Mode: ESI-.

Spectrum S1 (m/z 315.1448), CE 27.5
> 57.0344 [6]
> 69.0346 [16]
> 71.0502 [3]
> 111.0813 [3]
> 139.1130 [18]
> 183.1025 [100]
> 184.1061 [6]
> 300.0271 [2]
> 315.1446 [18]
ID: Ion C15H23O7-, likely [M-H]- of C15H24O7; structure open.
Fragment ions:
- 315.1446: C15H23O7- precursor
- 183.1025: C10H15O3-
- 139.1130: C9H15O-
- 69.0346: C4H5O-
- 57.0344: C3H5O-

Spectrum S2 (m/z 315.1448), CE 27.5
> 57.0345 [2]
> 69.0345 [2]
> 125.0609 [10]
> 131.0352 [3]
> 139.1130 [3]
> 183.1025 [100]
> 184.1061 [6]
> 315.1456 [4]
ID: Ion C15H23O7-, likely [M-H]- of C15H24O7; structure open.
Fragment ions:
- 315.1456: C15H23O7- precursor
- 183.1025: C10H15O3-
- 125.0609: C7H9O2-

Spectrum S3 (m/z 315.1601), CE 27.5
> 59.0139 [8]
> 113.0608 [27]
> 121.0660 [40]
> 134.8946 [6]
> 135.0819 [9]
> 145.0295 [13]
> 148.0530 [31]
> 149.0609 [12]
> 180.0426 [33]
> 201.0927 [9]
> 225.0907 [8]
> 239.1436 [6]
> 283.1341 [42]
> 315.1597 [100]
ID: Ion C19H23O4-, likely [M-H]- of C19H24O4; structure open.
Fragment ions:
- 315.1597: C19H23O4- precursor
- 283.1341: C18H19O3- loss of CH4O
- 201.0927: C13H13O2-
- 180.0426: C9H8O4-•
- 149.0609: C9H9O2-
- 148.0530: C9H8O2-•
- 145.0295: C9H5O2-
- 135.0819: C9H11O-
- 121.0660: C8H9O-
- 113.0608: C6H9O2-
- 59.0139: C2H3O2-

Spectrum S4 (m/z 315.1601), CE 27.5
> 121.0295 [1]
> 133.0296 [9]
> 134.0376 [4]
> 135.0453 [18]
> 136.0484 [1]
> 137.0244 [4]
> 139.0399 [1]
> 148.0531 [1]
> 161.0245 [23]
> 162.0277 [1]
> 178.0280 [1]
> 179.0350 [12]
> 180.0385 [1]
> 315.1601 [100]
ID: Ion C19H23O4-, likely [M-H]- of C19H24O4; structure open. Likely class: Cinnamic acids and derivatives.
Fragment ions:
- 315.1601: C19H23O4- precursor
- 179.0350: C9H7O4-
- 161.0245: C9H5O3-
- 139.0399: C7H7O3-
- 137.0244: C7H5O3-
- 135.0453: C8H7O2-
- 134.0376: C8H6O2-•
- 133.0296: C8H5O2-
Structure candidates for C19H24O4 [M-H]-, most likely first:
- bornyl-caffeate, CC1(C)C2CCC1(C)C(OC(=O)C=Cc1ccc(O)c(O)c1)C2 (10%)
- CC12CCC(C(OC(=O)C=Cc3ccc(O)c(O)c3)C1)C2(C)C (in silico) (4%)
- other (86%)

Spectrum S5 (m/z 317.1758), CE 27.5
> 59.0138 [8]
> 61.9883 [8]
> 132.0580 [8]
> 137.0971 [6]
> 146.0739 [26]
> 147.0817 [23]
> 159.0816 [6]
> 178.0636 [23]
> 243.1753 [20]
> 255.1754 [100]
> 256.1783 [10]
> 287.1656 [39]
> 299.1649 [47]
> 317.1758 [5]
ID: Composition C19H25O4-; not identified further.
Fragment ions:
- 317.1758: C19H25O4- precursor
- 287.1656: C18H23O3- loss of CH2O
- 255.1754: C18H23O- loss of CH2O3
- 243.1753: C17H23O- loss of C2H2O3
- 178.0636: C10H10O3-•
- 159.0816: C11H11O-
- 147.0817: C10H11O-
- 146.0739: C10H10O-•
- 137.0971: C9H13O-
- 59.0138: C2H3O2-

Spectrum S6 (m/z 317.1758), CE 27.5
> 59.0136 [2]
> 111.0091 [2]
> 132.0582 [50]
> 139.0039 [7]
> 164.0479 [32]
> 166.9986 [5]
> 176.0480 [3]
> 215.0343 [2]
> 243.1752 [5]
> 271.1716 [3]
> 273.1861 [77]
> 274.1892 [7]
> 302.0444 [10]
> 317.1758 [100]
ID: Composition C19H25O4-; not identified further.
Fragment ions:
- 317.1758: C19H25O4- precursor
- 273.1861: C18H25O2- loss of CO2
- 243.1752: C17H23O- loss of C2H2O3
- 164.0479: C9H8O3-•
- 132.0582: C9H8O-•

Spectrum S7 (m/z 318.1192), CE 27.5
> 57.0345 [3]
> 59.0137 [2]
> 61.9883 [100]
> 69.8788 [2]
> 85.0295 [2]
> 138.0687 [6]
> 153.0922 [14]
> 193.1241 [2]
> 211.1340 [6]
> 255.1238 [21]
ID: Composition C13H20NO8-; not identified further.
Fragment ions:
- 211.1340: C12H19O3-
- 153.0922: C9H13O2-

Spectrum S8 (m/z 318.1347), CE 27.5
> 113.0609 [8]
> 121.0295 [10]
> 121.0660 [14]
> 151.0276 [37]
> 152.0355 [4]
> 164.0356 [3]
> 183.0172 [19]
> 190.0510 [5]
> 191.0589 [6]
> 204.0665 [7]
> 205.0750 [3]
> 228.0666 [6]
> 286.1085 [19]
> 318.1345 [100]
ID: Best ion formula, uncertain: C17H20NO5-.
Fragment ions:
- 318.1345: C17H20NO5- precursor
- 286.1085: C16H16NO4- loss of CH4O
- 228.0666: C13H10NO3- loss of C4H10O2
- 204.0665: C11H10NO3-
- 191.0589: C10H9NO3-•
- 190.0510: C10H8NO3-
- 183.0172: C7H5NO5-•
- 164.0356: C8H6NO3-
- 152.0355: C7H6NO3-
- 151.0276: C7H5NO3-•
- 121.0660: C8H9O-
- 121.0295: C7H5O2-
- 113.0609: C6H9O2-

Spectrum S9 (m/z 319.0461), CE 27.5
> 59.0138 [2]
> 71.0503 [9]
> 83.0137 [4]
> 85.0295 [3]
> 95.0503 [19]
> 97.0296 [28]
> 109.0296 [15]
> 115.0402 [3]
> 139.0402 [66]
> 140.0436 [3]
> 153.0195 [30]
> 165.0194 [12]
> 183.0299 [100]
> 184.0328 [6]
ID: Ion C15H11O8-, likely [M-H]- of C15H12O8; structure open. Likely class: Depsides and depsidones.
Fragment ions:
- 183.0299: C8H7O5-
- 165.0194: C8H5O4-
- 153.0195: C7H5O4-
- 139.0402: C7H7O3-
- 109.0296: C6H5O2-
- 97.0296: C5H5O2-

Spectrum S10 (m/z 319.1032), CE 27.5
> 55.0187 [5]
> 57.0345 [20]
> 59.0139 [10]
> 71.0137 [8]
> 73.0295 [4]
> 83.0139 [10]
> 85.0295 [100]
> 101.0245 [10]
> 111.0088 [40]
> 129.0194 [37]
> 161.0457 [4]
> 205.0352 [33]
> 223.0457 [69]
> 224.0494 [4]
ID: Composition C13H19O9-; not identified further.
Fragment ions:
- 223.0457: C7H11O8- loss of C6H8O
- 205.0352: C7H9O7-
- 129.0194: C5H5O4-
- 111.0088: C5H3O3-
- 101.0245: C4H5O3-
- 85.0295: C4H5O2-
- 83.0139: C4H3O2-
- 71.0137: C3H3O2-
- 59.0139: C2H3O2-
- 57.0345: C3H5O-
- 55.0187: C3H3O-

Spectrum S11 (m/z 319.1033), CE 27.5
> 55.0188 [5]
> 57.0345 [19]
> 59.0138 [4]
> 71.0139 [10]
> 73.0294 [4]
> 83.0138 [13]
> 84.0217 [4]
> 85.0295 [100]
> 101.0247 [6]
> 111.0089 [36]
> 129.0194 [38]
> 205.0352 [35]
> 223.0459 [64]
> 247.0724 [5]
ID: Composition C13H19O9-; not identified further.
Fragment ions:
- 223.0459: C7H11O8- loss of C6H8O
- 205.0352: C7H9O7-
- 129.0194: C5H5O4-
- 111.0089: C5H3O3-
- 101.0247: C4H5O3-
- 85.0295: C4H5O2-
- 83.0138: C4H3O2-
- 71.0139: C3H3O2-
- 59.0138: C2H3O2-
- 57.0345: C3H5O-
- 55.0188: C3H3O-

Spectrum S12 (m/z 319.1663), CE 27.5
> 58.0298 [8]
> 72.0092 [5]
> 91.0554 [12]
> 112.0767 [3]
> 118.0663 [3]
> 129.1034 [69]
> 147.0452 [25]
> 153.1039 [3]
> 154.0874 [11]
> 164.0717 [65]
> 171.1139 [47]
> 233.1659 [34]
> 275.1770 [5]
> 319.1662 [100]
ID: Composition C17H23N2O4-; not identified further. Likely class: Carboxylic acids and derivatives.
Fragment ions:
- 319.1662: C17H23N2O4- precursor
- 275.1770: C16H23N2O2- loss of CO2
- 233.1659: C14H21N2O- loss of C3H2O3
- 171.1139: C8H15N2O2-
- 164.0717: C9H10NO2-
- 154.0874: C8H12NO2-
- 153.1039: C8H13N2O-
- 147.0452: C9H7O2-
- 129.1034: C6H13N2O-
- 118.0663: C8H8N-
- 112.0767: C6H10NO-
- 91.0554: C7H7-
- 72.0092: C2H2NO2-
- 58.0298: C2H4NO-

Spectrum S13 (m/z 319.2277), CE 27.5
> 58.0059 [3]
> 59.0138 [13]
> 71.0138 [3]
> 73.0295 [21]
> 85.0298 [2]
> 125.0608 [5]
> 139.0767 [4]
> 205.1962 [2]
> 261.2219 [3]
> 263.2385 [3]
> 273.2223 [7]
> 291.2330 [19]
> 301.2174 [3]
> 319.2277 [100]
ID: Composition C20H31O3-; not identified further.
Fragment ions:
- 319.2277: C20H31O3- precursor
- 301.2174: C20H29O2- loss of H2O
- 291.2330: C19H31O2- loss of CO
- 273.2223: C19H29O- loss of CH2O2
- 263.2385: C18H31O- loss of C2O2
- 205.1962: C15H25-
- 139.0767: C8H11O2-
- 125.0608: C7H9O2-
- 85.0298: C4H5O2-
- 73.0295: C3H5O2-
- 71.0138: C3H3O2-
- 59.0138: C2H3O2-

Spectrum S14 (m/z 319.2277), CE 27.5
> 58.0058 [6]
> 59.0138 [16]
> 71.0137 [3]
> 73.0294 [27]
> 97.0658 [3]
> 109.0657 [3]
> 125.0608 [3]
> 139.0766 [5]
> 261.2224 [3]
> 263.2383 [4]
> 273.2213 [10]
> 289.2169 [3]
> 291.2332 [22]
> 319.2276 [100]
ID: Composition C20H31O3-; not identified further.
Fragment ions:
- 319.2276: C20H31O3- precursor
- 291.2332: C19H31O2- loss of CO
- 263.2383: C18H31O- loss of C2O2
- 261.2224: C18H29O- loss of C2H2O2
- 139.0766: C8H11O2-
- 125.0608: C7H9O2-
- 109.0657: C7H9O-
- 97.0658: C6H9O-
- 73.0294: C3H5O2-
- 71.0137: C3H3O2-
- 59.0138: C2H3O2-

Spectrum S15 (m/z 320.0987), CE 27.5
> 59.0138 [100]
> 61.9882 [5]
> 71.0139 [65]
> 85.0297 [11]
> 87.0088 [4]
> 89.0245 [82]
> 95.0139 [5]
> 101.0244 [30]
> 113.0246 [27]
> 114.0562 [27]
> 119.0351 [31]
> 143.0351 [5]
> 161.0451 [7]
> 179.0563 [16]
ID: Best ion formula, uncertain: C12H18NO9-.
Fragment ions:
- 179.0563: C6H11O6-
- 161.0451: C6H9O5-
- 143.0351: C6H7O4-
- 119.0351: C4H7O4-
- 114.0562: C5H8NO2-
- 113.0246: C5H5O3-
- 101.0244: C4H5O3-
- 95.0139: C5H3O2-
- 89.0245: C3H5O3-
- 87.0088: C3H3O3-
- 85.0297: C4H5O2-
- 71.0139: C3H3O2-
- 59.0138: C2H3O2-

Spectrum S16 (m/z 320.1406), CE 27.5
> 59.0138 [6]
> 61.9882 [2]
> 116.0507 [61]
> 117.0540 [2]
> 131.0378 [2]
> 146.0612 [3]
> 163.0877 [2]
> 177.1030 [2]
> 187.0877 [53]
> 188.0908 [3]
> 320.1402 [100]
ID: Ion C19H18N3O2-, likely [M-H]- of C19H19N3O2; structure open.
Fragment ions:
- 320.1402: C19H18N3O2- precursor
- 187.0877: C11H11N2O-
- 146.0612: C9H8NO-
- 116.0507: C8H6N-
- 59.0138: C2H3O2-

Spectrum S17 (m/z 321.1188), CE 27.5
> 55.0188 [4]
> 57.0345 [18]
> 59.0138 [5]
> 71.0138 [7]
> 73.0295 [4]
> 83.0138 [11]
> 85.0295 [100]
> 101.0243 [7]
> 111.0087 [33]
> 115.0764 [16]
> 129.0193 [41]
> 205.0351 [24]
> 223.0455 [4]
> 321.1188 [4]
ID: Ion C13H21O9-, likely [M-H]- of C13H22O9; structure open.
Fragment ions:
- 321.1188: C13H21O9- precursor
- 205.0351: C7H9O7-
- 129.0193: C5H5O4-
- 115.0764: C6H11O2-
- 111.0087: C5H3O3-
- 101.0243: C4H5O3-
- 85.0295: C4H5O2-
- 83.0138: C4H3O2-
- 71.0138: C3H3O2-
- 59.0138: C2H3O2-
- 57.0345: C3H5O-

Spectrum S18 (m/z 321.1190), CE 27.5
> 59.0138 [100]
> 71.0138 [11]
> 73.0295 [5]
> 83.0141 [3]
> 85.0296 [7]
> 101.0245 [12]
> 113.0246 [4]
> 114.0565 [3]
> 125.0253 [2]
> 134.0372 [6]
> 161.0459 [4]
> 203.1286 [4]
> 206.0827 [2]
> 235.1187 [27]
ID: Composition C13H21O9-; not identified further.
Fragment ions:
- 235.1187: C10H19O6- loss of C3H2O3
- 161.0459: C6H9O5-
- 101.0245: C4H5O3-
- 85.0296: C4H5O2-
- 73.0295: C3H5O2-
- 71.0138: C3H3O2-
- 59.0138: C2H3O2-

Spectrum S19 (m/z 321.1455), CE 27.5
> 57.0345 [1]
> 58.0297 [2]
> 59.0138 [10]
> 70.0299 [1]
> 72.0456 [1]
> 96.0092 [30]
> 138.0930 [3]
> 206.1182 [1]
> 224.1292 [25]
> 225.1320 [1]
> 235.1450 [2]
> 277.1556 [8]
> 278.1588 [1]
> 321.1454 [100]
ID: Best ion formula, uncertain: C16H21N2O5-.
Fragment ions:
- 321.1454: C16H21N2O5- precursor
- 277.1556: C15H21N2O3- loss of CO2
- 235.1450: C13H19N2O2- loss of C3H2O3
- 224.1292: C12H18NO3- loss of C4H3NO2
- 138.0930: C8H12NO-
- 96.0092: C4H2NO2-
- 59.0138: C2H3O2-
- 58.0297: C2H4NO-

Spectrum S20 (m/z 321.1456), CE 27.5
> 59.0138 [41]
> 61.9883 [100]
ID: Composition C16H21N2O5-; not identified further.
Fragment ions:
- 59.0138: C2H3O2-

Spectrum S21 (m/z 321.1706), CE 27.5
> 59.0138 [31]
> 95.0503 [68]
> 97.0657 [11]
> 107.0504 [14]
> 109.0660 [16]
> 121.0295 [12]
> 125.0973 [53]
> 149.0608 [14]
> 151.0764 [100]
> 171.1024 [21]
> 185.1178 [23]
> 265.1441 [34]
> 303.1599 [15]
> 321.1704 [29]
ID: Ion C18H25O5-, likely [M-H]- of C18H26O5; structure open.
Fragment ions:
- 321.1704: C18H25O5- precursor
- 303.1599: C18H23O4- loss of H2O
- 185.1178: C10H17O3-
- 171.1024: C9H15O3-
- 151.0764: C9H11O2-
- 149.0608: C9H9O2-
- 125.0973: C8H13O-
- 121.0295: C7H5O2-
- 109.0660: C7H9O-
- 107.0504: C7H7O-
- 97.0657: C6H9O-
- 95.0503: C6H7O-
- 59.0138: C2H3O2-

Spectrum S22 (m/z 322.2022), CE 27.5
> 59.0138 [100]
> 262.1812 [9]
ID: Composition C18H28NO4-; not identified further.
Fragment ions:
- 262.1812: C16H24NO2- loss of C2H4O2
- 59.0138: C2H3O2-

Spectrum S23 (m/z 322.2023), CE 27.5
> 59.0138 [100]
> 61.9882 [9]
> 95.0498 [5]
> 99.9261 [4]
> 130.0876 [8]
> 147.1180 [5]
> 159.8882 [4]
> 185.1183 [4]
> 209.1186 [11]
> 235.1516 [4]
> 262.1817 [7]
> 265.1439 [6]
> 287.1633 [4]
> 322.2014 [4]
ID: Composition C18H28NO4-; not identified further.
Fragment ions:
- 322.2014: C18H28NO4- precursor
- 262.1817: C16H24NO2- loss of C2H4O2
- 209.1186: C12H17O3-
- 147.1180: C11H15-
- 130.0876: C6H12NO2-
- 95.0498: C6H7O-
- 59.0138: C2H3O2-

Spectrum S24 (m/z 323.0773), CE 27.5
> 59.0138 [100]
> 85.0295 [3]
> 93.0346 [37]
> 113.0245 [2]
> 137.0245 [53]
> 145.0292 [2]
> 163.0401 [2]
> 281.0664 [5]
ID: Ion C15H15O8-, likely [M-H]- of C15H16O8; structure open.
Fragment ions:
- 281.0664: C13H13O7- loss of C2H2O
- 137.0245: C7H5O3-
- 93.0346: C6H5O-
- 59.0138: C2H3O2-

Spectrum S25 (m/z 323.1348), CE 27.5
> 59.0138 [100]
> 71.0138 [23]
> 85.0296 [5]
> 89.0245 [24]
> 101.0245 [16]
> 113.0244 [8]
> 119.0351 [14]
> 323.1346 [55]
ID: Ion C13H23O9-, likely [M-H]- of C13H24O9; structure open.
Fragment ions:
- 323.1346: C13H23O9- precursor
- 119.0351: C4H7O4-
- 113.0244: C5H5O3-
- 101.0245: C4H5O3-
- 89.0245: C3H5O3-
- 85.0296: C4H5O2-
- 71.0138: C3H3O2-
- 59.0138: C2H3O2-

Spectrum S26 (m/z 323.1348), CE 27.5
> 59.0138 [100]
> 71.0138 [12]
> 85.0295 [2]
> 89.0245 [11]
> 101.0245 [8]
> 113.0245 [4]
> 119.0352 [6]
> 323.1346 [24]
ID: Ion C13H23O9-, likely [M-H]- of C13H24O9; structure open.
Fragment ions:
- 323.1346: C13H23O9- precursor
- 119.0352: C4H7O4-
- 113.0245: C5H5O3-
- 101.0245: C4H5O3-
- 89.0245: C3H5O3-
- 71.0138: C3H3O2-
- 59.0138: C2H3O2-

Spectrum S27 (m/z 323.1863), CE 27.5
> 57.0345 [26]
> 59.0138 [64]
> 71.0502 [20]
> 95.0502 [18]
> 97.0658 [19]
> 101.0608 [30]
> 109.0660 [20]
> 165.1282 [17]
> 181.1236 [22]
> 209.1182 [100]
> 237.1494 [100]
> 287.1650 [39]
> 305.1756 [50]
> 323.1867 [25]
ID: Ion C18H27O5-, likely [M-H]- of C18H28O5; structure open.
Fragment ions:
- 323.1867: C18H27O5- precursor
- 305.1756: C18H25O4- loss of H2O
- 287.1650: C18H23O3- loss of 2 H2O
- 237.1494: C14H21O3- loss of C4H6O2
- 209.1182: C12H17O3-
- 181.1236: C11H17O2-
- 165.1282: C11H17O-
- 109.0660: C7H9O-
- 101.0608: C5H9O2-
- 97.0658: C6H9O-
- 95.0502: C6H7O-
- 71.0502: C4H7O-
- 59.0138: C2H3O2-
- 57.0345: C3H5O-

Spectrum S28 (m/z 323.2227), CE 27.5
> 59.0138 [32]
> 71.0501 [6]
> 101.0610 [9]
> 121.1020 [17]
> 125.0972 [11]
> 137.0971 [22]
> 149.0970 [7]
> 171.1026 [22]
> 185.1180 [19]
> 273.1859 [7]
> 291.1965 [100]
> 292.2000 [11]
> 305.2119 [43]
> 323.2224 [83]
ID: Ion C19H31O4-, likely [M-H]- of C19H32O4; structure open. Likely class: Fatty Acyls.
Fragment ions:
- 323.2224: C19H31O4- precursor
- 291.1965: C18H27O3- loss of CH4O
- 273.1859: C18H25O2- loss of CH6O2
- 185.1180: C10H17O3-
- 171.1026: C9H15O3-
- 149.0970: C10H13O-
- 137.0971: C9H13O-
- 125.0972: C8H13O-
- 121.1020: C9H13-
- 101.0610: C5H9O2-
- 71.0501: C4H7O-
- 59.0138: C2H3O2-

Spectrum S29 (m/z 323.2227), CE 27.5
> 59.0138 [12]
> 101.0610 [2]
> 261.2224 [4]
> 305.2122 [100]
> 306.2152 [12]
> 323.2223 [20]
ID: Ion C19H31O4-, likely [M-H]- of C19H32O4; structure open.
Fragment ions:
- 323.2223: C19H31O4- precursor
- 305.2122: C19H29O3- loss of H2O
- 261.2224: C18H29O- loss of CH2O3
- 59.0138: C2H3O2-

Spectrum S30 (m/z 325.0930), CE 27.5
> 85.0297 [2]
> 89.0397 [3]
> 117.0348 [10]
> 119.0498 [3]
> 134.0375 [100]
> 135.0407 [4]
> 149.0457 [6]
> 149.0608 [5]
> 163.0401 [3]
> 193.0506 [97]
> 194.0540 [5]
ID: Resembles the [M-H]- spectrum of feruloyl malate (COc1cc(C=CC(=O)OC(CC(=O)O)C(=O)O)ccc1O, m/z 309.0616); the precursor differs by +CH4. So [M-H]- of C15H18O8. The formula is firmer than the structure.
Fragment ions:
- 193.0506: C10H9O4-
- 149.0608: C9H9O2-
- 149.0457: C5H9O5-
- 134.0375: C8H6O2-•
- 117.0348: C8H5O-
- 89.0397: C7H5-

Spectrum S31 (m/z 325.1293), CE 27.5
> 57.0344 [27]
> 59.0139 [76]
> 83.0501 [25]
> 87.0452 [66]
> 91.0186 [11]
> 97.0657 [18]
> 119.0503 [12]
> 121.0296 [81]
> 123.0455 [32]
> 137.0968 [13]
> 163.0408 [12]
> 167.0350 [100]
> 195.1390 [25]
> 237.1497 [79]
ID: Best ion formula, uncertain: C16H21O7-.
Fragment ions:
- 237.1497: C14H21O3- loss of C2O4
- 195.1390: C12H19O2-
- 167.0350: C8H7O4-
- 163.0408: C9H7O3-
- 137.0968: C9H13O-
- 123.0455: C7H7O2-
- 121.0296: C7H5O2-
- 119.0503: C8H7O-
- 97.0657: C6H9O-
- 87.0452: C4H7O2-
- 83.0501: C5H7O-
- 59.0139: C2H3O2-
- 57.0344: C3H5O-

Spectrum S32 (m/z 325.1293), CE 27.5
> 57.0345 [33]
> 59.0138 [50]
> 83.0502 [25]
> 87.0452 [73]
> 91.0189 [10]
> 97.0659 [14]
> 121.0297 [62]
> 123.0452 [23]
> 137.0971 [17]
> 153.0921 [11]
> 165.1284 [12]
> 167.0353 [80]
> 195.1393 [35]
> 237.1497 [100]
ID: Best ion formula, uncertain: C16H21O7-.
Fragment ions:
- 237.1497: C14H21O3- loss of C2O4
- 195.1393: C12H19O2-
- 167.0353: C8H7O4-
- 165.1284: C11H17O-
- 153.0921: C9H13O2-
- 137.0971: C9H13O-
- 123.0452: C7H7O2-
- 121.0297: C7H5O2-
- 97.0659: C6H9O-
- 87.0452: C4H7O2-
- 83.0502: C5H7O-
- 59.0138: C2H3O2-
- 57.0345: C3H5O-

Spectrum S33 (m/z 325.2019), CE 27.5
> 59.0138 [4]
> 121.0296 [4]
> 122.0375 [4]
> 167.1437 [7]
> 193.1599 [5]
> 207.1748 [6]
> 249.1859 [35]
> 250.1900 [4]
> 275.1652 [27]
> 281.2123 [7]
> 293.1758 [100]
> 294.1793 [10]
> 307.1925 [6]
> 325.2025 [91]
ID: Ion C18H29O5-, likely [M-H]- of C18H30O5; structure open.
Fragment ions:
- 325.2025: C18H29O5- precursor
- 307.1925: C18H27O4- loss of H2O
- 293.1758: C17H25O4- loss of CH4O
- 281.2123: C17H29O3- loss of CO2
- 275.1652: C17H23O3- loss of CH6O2
- 249.1859: C16H25O2- loss of C2H4O3
- 193.1599: C13H21O-
- 167.1437: C11H19O-
- 121.0296: C7H5O2-
- 59.0138: C2H3O2-
Structure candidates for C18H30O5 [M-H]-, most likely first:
- 11-(2-methoxy-3,4-dimethyl-5-oxofuran-2-yl)undecanoic acid, COC1(CCCCCCCCCCC(=O)O)OC(=O)C(C)=C1C (19%)
- COC(=O)CCCCCCCCCCC1(O)OC(=O)C(C)=C1C (5%)
- CCC=C(C)C=CCCCC1(OC)CC(C)C(CC(=O)O)OO1 (3%)
- other (73%)

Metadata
Species named by the depositors: Zanthoxylum armatum
Acquired on: Q Exactive
Study: Reference metabolome of Zanthoxylum armatum, several tissues, redundant spectra removed
